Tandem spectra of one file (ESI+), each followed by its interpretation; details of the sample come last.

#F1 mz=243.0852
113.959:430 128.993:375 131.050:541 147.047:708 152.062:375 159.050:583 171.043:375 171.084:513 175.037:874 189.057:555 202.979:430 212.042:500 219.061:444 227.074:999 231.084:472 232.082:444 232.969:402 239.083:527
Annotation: No annotation. It comes off at 353 s.

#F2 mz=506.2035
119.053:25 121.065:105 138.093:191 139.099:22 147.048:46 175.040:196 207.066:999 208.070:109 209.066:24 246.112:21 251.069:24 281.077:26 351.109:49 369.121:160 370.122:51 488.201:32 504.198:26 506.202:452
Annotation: C25H32NO10+; most likely C25H31NO10 as [M+H]+. No structure assigned. Estimated probability 0.97. It comes off at 132 s.
Peak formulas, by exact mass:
121.065 C8H9O+
207.066 C11H11O4+
351.109 C17H19O8+
Structure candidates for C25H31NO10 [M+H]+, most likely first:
COc1cc(C=CC(=O)OCC2OC(Oc3ccc(CCN)cc3)C(O)C(O)C2O)cc(OC)c1O (in silico) 19%
not listed 81%

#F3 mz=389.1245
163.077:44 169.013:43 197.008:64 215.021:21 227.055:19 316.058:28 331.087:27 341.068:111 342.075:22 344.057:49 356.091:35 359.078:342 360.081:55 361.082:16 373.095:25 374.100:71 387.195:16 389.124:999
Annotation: Level 3: C20H20O8 | [M+H]+ | 5-Demethylnobiletin or isomer | COc1ccc(-c2cc(=O)c3c(O)c(OC)c(OC)c(OC)c3o2)cc1OC. It comes off at 358 s.
Peak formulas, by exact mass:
169.013 C7H5O5+
197.008 C8H5O6+
227.055 C10H11O6+
341.068 C18H13O7+ (loss of C2H8O)
359.078 C18H15O8+ (loss of C2H6)
373.095 C19H17O8+ (loss of CH4)
389.124 C20H21O8+ precursor

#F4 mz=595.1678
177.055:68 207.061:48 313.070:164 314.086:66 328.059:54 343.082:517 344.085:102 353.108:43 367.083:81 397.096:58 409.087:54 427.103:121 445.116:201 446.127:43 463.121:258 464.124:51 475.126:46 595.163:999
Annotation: Ion formula C27H31O15+; adduct and structure open. Estimated probability 1.00. It comes off at 150 s.
Peak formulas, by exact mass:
177.055 C10H9O3+
313.070 C17H13O6+
343.082 C18H15O7+
353.108 C13H21O11+
367.083 C20H15O7+
397.096 C14H21O13+
427.103 C22H19O9+
463.121 C22H23O11+
475.126 C23H23O11+
595.163 C27H31O15+ precursor

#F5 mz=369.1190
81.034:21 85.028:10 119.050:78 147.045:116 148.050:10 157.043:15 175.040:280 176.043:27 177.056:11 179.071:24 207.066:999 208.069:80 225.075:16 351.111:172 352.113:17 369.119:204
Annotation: Ion formula C17H21O9+; adduct and structure open. Estimated probability 1.00. It comes off at 167 s.
Peak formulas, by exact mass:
119.050 C8H7O+
147.045 C9H7O2+
175.040 C10H7O3+
207.066 C11H11O4+
369.119 C17H21O9+ precursor

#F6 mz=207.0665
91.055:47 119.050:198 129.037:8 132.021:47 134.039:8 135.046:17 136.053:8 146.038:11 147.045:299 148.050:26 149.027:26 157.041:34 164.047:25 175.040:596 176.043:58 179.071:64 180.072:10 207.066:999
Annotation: Ion formula C11H11O4+; adduct and structure open. Estimated probability 1.00. It comes off at 167 s.
Peak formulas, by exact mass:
91.055 C7H7+
119.050 C8H7O+ (loss of C3H4O3)
147.045 C9H7O2+ (loss of C2H4O2)
175.040 C10H7O3+ (loss of CH4O)
179.071 C10H11O3+ (loss of CO)
207.066 C11H11O4+ precursor

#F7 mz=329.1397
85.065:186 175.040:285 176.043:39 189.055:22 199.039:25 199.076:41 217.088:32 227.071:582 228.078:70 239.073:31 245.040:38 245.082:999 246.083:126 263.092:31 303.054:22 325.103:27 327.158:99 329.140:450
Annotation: Ion formula C19H21O5+; adduct and structure open. Estimated probability 1.00. It comes off at 354 s.
Peak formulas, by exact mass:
85.065 C5H9O+
175.040 C10H7O3+
199.076 C13H11O2+
227.071 C14H11O3+
245.082 C14H13O4+ (loss of C5H8O)
329.140 C19H21O5+ precursor
Structure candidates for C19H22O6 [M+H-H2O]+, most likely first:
CC(C)CC(=O)OC1C(O)c2c(ccc3ccc(=O)oc23)OC1(C)C 13%
not listed 87%

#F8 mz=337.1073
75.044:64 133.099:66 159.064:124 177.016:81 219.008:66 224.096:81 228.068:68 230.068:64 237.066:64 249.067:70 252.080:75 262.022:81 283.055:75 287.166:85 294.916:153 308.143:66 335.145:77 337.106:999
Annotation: Unknown. It comes off at 145 s.

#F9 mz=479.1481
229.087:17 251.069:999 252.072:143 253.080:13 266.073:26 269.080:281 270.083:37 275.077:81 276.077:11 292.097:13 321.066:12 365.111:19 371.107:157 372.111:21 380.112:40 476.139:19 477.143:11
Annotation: Ion formula C28H24NaO6+; adduct and structure open. Estimated probability 0.99. It comes off at 323 s.

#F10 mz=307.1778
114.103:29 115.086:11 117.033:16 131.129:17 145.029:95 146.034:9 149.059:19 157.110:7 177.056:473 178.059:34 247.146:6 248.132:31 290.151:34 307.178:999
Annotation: C15H22N4O3, seen as [M+H]+. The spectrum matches Feruloyl agmatine, COc1cc(C=CC(=O)NCCCCN=C(N)N)ccc1O (MSI level 2). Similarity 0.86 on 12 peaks. It comes off at 107 s.
Peak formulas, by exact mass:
114.103 C5H12N3+
115.086 C5H11N2O+
117.033 C8H5O+
131.129 C5H15N4+
145.029 C9H5O2+
149.059 C9H9O2+
177.056 C10H9O3+ feruloyl acylium
247.146 C14H19N2O2+ (loss of CH4N2O)
290.151 C15H20N3O3+ (loss of NH3)
307.178 C15H23N4O3+ precursor

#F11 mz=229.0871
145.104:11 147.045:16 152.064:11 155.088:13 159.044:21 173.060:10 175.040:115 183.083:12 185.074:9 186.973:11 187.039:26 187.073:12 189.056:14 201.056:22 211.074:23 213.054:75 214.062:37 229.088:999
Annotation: C14H13O3+; most likely C14H12O3 as [M+H]+. No structure assigned. Estimated probability 0.94. It comes off at 222 s.
Peak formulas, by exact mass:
147.045 C9H7O2+ (loss of C5H6O)
159.044 C10H7O2+ (loss of C4H6O)
173.060 C11H9O2+ (loss of C3H4O)
175.040 C10H7O3+ (loss of C4H6)
187.039 C11H7O3+ (loss of C3H6)
189.056 C11H9O3+ (loss of C3H4)
211.074 C14H11O2+ (loss of H2O)
213.054 C13H9O3+ (loss of CH4)
229.088 C14H13O3+ precursor
Structure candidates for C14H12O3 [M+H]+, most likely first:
Seselin, CC1(C)C=Cc2c(ccc3ccc(=O)oc23)O1 19%
Xanthyletin, CC1(C)C=Cc2cc3ccc(=O)oc3cc2O1 11%
not listed 70%

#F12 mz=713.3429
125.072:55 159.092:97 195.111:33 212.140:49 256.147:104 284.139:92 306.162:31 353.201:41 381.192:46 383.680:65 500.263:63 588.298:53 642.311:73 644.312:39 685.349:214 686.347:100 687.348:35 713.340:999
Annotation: C37H45N8O7+; most likely C37H44N8O7 as [M+H]+. No structure assigned. Class: Carboxylic acids and derivatives. Estimated probability 0.95. It comes off at 234 s.
Peak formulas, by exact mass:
125.072 C6H9N2O+
159.092 C10H11N2+
212.140 C10H18N3O2+
284.139 C16H18N3O2+
306.162 C19H20N3O+
685.349 C36H45N8O6+ (loss of CO)
713.340 C37H45N8O7+ precursor
Structure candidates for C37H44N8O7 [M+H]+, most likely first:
CC1NC(=O)CNC(=O)CNC(=O)C(Cc2ccccc2)NC(=O)C(Cc2c[nH]c3ccccc23)NC(=O)C2CCCN2C(=O)C2CCCN2C1=O (in silico) 21%
not listed 79%

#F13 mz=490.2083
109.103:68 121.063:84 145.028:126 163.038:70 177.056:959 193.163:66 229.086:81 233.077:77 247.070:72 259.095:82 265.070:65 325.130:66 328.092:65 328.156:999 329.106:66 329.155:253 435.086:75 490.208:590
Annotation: C25H32NO9+; most likely C25H31NO9 as [M+H]+. No structure assigned. Estimated probability 0.91. It comes off at 163 s.
Peak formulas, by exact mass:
145.028 C9H5O2+
163.038 C9H7O3+
177.056 C10H9O3+
229.086 C14H13O3+
259.095 C15H15O4+
265.070 C13H13O6+
328.156 C19H22NO4+
329.155 C23H21O2+
490.208 C25H32NO9+ precursor

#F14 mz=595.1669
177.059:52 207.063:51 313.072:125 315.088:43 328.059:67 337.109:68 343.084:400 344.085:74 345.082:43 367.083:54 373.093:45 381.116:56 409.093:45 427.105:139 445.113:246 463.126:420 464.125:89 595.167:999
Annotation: Ion formula C27H31O15+; adduct and structure open. Estimated probability 1.00. It comes off at 149 s.
Peak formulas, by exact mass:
313.072 C17H13O6+
315.088 C17H15O6+
337.109 C20H17O5+
343.084 C11H19O12+
345.082 C14H17O10+
367.083 C20H15O7+
373.093 C19H17O8+
381.116 C18H21O9+
445.113 C22H21O10+
463.126 C22H23O11+
595.167 C27H31O15+ precursor

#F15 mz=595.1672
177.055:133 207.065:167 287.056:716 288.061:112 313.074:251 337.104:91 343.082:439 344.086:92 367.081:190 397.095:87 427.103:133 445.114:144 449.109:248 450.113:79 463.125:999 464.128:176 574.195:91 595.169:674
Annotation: Ion formula C27H31O15+; adduct and structure open. Class: Flavonoids. Estimated probability 1.00. It comes off at 143 s.
Peak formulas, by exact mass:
177.055 C10H9O3+
207.065 C11H11O4+
287.056 C15H11O6+
313.074 C10H17O11+
337.104 C20H17O5+
343.082 C18H15O7+
367.081 C20H15O7+
397.095 C14H21O13+
427.103 C22H19O9+
445.114 C22H21O10+
449.109 C21H21O11+
463.125 C22H23O11+
595.169 C27H31O15+ precursor

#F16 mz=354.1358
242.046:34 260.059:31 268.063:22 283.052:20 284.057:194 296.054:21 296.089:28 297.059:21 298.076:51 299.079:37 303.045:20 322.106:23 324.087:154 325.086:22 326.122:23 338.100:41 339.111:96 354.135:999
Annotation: Ion formula C20H20NO5+; adduct and structure open. Estimated probability 1.00. It comes off at 393 s.
Peak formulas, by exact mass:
242.046 C13H8NO4+
284.057 C15H10NO5+ (loss of C5H10)
296.054 C16H10NO5+ (loss of C4H10)
296.089 C17H14NO4+ (loss of C3H6O)
322.106 C19H16NO4+ (loss of CH4O)
324.087 C18H14NO5+ (loss of C2H6)
338.100 C19H16NO5+ (loss of CH4)
354.135 C20H20NO5+ precursor

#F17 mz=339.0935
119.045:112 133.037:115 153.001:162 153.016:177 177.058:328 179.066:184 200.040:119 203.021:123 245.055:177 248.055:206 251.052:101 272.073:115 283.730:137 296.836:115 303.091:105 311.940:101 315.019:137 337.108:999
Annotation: Unassigned. It comes off at 165 s.

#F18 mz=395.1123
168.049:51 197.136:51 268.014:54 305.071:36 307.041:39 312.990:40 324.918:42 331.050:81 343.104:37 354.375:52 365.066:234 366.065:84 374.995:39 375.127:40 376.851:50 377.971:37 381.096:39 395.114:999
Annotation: No confident match or formula. It comes off at 340 s.

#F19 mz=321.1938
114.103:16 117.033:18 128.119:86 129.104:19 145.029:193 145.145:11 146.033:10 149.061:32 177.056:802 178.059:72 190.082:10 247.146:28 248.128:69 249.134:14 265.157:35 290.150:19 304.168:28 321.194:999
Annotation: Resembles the [M+H]+ spectrum of Feruloyl agmatine (COc1cc(C=CC(=O)NCCCCN=C(N)N)ccc1O, m/z 307.1765); the precursor differs by +CH2. Ion C16H25N4O3+, neutral C16H24N4O3. Probably one more CH2 (methylated form or homolog); the site is not known. Treat the relationship as a lead only. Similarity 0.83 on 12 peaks. It comes off at 113 s.
Peak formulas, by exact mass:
114.103 C5H12N3+
117.033 C8H5O+
145.029 C9H5O2+
145.145 C6H17N4+
177.056 C10H9O3+
247.146 C14H19N2O2+ (loss of C2H6N2O)
248.128 C14H18NO3+ (loss of C2H7N3)
290.150 C15H20N3O3+ (loss of CH5N)
321.194 C16H25N4O3+ precursor

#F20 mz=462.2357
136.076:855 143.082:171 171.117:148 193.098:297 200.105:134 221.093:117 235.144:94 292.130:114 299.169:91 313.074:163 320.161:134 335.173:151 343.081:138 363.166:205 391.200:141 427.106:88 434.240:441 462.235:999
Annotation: C22H32N5O6+; most likely C22H31N5O6 as [M+H]+. No structure assigned. Class: Carboxylic acids and derivatives. Estimated probability 0.98. It comes off at 154 s.
Peak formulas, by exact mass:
136.076 C8H10NO+
143.082 C6H11N2O2+
171.117 C13H15+
193.098 C10H13N2O2+
221.093 C11H13N2O3+
235.144 C13H19N2O2+
299.169 C13H23N4O4+
363.166 C17H23N4O5+ (loss of C5H9NO)
434.240 C21H32N5O5+ (loss of CO)
462.235 C22H32N5O6+ precursor

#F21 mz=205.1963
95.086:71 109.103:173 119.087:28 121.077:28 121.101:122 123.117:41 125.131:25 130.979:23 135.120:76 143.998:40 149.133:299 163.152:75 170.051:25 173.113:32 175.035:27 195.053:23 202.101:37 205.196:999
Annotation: Ion formula C15H25+; adduct and structure open. Estimated probability 0.99. It comes off at 417 s.
Peak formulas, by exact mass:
95.086 C7H11+
121.101 C9H13+ (loss of C6H12)
123.117 C9H15+ (loss of C6H10)
149.133 C11H17+ (loss of C4H8)
205.196 C15H25+ precursor

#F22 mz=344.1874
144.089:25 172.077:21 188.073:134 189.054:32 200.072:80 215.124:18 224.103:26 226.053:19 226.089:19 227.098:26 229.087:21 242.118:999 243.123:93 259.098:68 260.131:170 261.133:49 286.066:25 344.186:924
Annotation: Ion formula C20H26NO4+; adduct and structure open. Estimated probability 1.00. It comes off at 330 s.
Peak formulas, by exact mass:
200.072 C12H10NO2+
242.118 C15H16NO2+
259.098 C15H15O4+ (loss of C5H11N)
344.186 C20H26NO4+ precursor

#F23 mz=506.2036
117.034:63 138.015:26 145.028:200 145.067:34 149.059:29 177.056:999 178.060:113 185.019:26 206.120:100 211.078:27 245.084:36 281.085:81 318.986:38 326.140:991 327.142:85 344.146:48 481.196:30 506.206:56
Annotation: C25H32NO10+; most likely C25H31NO10 as [M+H]+. No structure assigned. Estimated probability 0.96. It comes off at 143 s.
Peak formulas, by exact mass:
117.034 C8H5O+
145.028 C9H5O2+
177.056 C10H9O3+
281.085 C10H17O9+
326.140 C19H20NO4+
506.206 C25H32NO10+ precursor

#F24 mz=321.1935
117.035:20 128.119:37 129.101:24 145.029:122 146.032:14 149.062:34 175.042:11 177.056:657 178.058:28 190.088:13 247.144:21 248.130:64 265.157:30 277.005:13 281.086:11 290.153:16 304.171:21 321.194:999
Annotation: Level 3: related to the [M+H]+ ion of Feruloyl agmatine, COc1cc(C=CC(=O)NCCCCN=C(N)N)ccc1O, with +CH2 (+14.0157 Da). So [M+H]+ of C16H24N4O3. Treat the relationship as a lead only. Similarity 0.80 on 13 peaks. It comes off at 114 s.
Peak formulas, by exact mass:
117.035 C8H5O+
128.119 C6H14N3+
145.029 C9H5O2+
247.144 C14H19N2O2+ (loss of C2H6N2O)
248.130 C14H18NO3+ (loss of C2H7N3)
321.194 C16H25N4O3+ precursor

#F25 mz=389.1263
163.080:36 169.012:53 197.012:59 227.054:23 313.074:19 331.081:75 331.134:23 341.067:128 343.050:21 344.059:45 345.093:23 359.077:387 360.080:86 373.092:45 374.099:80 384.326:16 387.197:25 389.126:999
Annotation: C20H20O8, [M+H]+: 5-Demethylnobiletin or an isomer (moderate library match). COc1ccc(-c2cc(=O)c3c(O)c(OC)c(OC)c(OC)c3o2)cc1OC. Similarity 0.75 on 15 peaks. It comes off at 358 s.
Peak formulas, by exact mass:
169.012 C7H5O5+
227.054 C10H11O6+
331.081 C17H15O7+ (loss of C3H6O)
341.067 C18H13O7+ (loss of C2H8O)
345.093 C18H17O7+ (loss of C2H4O)
359.077 C18H15O8+ (loss of C2H6)
373.092 C19H17O8+ (loss of CH4)
389.126 C20H21O8+ precursor

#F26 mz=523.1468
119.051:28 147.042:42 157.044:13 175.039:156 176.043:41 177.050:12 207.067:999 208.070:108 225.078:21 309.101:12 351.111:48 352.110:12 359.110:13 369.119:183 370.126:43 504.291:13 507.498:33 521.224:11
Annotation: C24H27O13+; most likely C24H26O13 as [M+H]+. No structure assigned. Estimated probability 0.99. It comes off at 181 s.
Peak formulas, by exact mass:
175.039 C10H7O3+
207.067 C11H11O4+
369.119 C17H21O9+

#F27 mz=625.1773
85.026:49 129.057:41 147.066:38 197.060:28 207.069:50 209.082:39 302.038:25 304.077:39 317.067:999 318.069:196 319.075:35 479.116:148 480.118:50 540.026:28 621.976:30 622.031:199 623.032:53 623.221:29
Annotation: Level 3: C28H32O16 | [M+H]+ | isorhamnetin-3-O-rutinoside or isomer | COc1cc(-c2oc3cc(O)cc(O)c3c(=O)c2OC2OC(COC3OC(C)C(O)C(O)C3O)C(O)C(O)C2O)ccc1O. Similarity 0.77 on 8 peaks. It comes off at 162 s.
Peak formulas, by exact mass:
147.066 C6H11O4+
317.067 C16H13O7+
479.116 C22H23O12+

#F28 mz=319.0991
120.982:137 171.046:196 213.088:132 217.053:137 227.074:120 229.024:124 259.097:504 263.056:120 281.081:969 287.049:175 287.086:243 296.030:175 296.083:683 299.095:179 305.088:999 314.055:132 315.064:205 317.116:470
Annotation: Unassigned. It comes off at 369 s.

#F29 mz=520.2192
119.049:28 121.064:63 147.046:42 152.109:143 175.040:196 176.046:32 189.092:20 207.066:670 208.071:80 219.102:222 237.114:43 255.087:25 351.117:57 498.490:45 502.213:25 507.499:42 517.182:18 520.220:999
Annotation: Ion formula C26H34NO10+; adduct and structure open. Estimated probability 0.99. It comes off at 134 s.
Peak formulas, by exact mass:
119.049 C8H7O+
121.064 C8H9O+
175.040 C10H7O3+
207.066 C11H11O4+
219.102 C13H15O3+
520.220 C26H34NO10+ precursor

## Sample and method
Sample origin: Citrus sinensis
Acquired on: maXis 4G
Preparation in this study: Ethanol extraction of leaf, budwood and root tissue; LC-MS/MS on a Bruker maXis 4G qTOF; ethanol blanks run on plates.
Strain: Hamlin scion
Health: Sick
Setting: orchard grove
Disease rating: 3.5
Genotype: rootstock Swingle
Material: Budwood
Extract: ethanol
Project: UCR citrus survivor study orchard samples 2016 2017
